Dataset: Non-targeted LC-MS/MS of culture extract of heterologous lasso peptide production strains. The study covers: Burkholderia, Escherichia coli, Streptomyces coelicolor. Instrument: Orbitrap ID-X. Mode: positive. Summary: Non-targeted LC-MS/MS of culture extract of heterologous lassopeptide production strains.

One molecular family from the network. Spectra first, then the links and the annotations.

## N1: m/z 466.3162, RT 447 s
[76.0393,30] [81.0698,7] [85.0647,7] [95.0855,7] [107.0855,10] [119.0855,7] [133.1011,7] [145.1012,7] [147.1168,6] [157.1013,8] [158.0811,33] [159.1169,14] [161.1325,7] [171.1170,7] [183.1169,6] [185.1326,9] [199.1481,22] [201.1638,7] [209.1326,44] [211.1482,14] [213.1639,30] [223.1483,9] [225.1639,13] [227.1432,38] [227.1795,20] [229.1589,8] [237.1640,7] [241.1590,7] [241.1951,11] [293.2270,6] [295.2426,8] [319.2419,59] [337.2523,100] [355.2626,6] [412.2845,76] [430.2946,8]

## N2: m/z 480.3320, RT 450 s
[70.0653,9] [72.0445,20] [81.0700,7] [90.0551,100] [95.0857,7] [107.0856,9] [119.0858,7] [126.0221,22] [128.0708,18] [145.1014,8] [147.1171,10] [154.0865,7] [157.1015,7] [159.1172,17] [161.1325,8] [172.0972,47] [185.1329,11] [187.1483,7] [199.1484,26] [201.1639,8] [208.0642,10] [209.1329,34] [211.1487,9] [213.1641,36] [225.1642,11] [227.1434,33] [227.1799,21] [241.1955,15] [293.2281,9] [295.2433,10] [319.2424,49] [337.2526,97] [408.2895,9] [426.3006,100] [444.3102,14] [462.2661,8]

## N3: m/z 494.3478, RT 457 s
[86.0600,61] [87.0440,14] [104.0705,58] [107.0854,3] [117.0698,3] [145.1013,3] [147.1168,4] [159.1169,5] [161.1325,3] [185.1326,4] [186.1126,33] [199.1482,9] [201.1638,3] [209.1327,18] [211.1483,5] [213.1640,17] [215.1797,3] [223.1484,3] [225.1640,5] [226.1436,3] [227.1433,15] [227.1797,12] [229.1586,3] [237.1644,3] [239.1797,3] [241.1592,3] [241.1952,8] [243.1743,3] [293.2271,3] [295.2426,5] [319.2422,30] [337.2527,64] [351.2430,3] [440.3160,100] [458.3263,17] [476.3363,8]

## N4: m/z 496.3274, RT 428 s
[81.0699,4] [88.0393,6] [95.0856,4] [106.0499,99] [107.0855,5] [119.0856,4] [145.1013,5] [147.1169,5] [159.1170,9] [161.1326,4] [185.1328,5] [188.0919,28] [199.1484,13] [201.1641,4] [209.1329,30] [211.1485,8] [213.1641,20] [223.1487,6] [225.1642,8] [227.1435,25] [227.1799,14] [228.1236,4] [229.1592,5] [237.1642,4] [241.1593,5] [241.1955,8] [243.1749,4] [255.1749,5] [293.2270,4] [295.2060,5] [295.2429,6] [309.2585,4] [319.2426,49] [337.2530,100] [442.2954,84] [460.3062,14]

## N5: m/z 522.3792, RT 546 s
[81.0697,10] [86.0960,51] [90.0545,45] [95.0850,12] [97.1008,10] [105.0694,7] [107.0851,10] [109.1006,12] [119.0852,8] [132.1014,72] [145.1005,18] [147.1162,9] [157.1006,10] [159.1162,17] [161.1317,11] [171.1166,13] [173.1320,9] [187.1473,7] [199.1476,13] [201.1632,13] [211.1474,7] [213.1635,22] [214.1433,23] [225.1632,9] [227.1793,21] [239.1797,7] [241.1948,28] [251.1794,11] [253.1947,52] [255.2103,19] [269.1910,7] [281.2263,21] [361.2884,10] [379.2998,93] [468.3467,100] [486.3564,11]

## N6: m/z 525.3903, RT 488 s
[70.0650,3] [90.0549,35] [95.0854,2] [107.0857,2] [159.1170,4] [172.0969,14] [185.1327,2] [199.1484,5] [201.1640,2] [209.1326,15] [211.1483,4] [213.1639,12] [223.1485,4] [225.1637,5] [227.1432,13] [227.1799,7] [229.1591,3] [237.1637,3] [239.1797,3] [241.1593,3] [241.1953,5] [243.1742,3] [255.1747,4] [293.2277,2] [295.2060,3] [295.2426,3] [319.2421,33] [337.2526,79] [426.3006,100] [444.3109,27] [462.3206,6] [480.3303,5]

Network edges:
N2 to N4: +15.9955, +O
N2 to N3: +14.0159, +CH2
N2 to N6: +45.0583, +C2H7N
N2 to N5: +42.0472, +C3H6
N1 to N4: +30.0113, +CH2O

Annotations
N2: [M+H]+, C27H45NO6, CC(NC(=O)CCC(C)C1CCC2C3C(O)CC4CC(O)CCC4(C)C3CC(O)C12C)C(=O)O, Ala-CA [level 2] Alternative with the same formula: Cholylsarcosine (CC(CCC(=O)N(C)CC(=O)O)C1CCC2C3C(O)CC4CC(O)CCC4(C)C3CC(O)C12C).
N4: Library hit: Ser-CA; C27H45NO7; [M+H]+; CC(CCC(=O)NC(CO)C(=O)O)C1CCC2C3C(O)CC4CC(O)CCC4(C)C3CC(O)C12C. No standard was run, so an isomer is possible. Belongs to Lipids and lipid-like molecules / Steroids and steroid derivatives.
N3: Ion formula C28H48NO6+; adduct and structure open.
N6: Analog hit: Cholylsarcosine | CC(CCC(=O)N(C)CC(=O)O)C1CCC2C3C(O)CC4CC(O)CCC4(C)C3CC(O)C12C | [M+NH4]+ | delta +28.0313 | +C2H4. (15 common, 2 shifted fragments) That gives C29H49NO6 ([M+NH4]+). The scaffold is a hypothesis.
N5: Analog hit: Cholylsarcosine | CC(CCC(=O)N(C)CC(=O)O)C1CCC2C3C(O)CC4CC(O)CCC4(C)C3CC(O)C12C | [M+H]+ | delta +42.0470 | +C3H6. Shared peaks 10, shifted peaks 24. Formula C30H51NO6, [M+H]+. The formula is firmer than the structure.
N1: [M+H]+ of glycocholic acid (C26H43NO6); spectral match. CC(CCC(=O)NCC(=O)O)C1CCC2C3C(O)CC4CC(O)CCC4(C)C3CC(O)C12C. Class: Lipids and lipid-like molecules / Steroids and steroid derivatives.
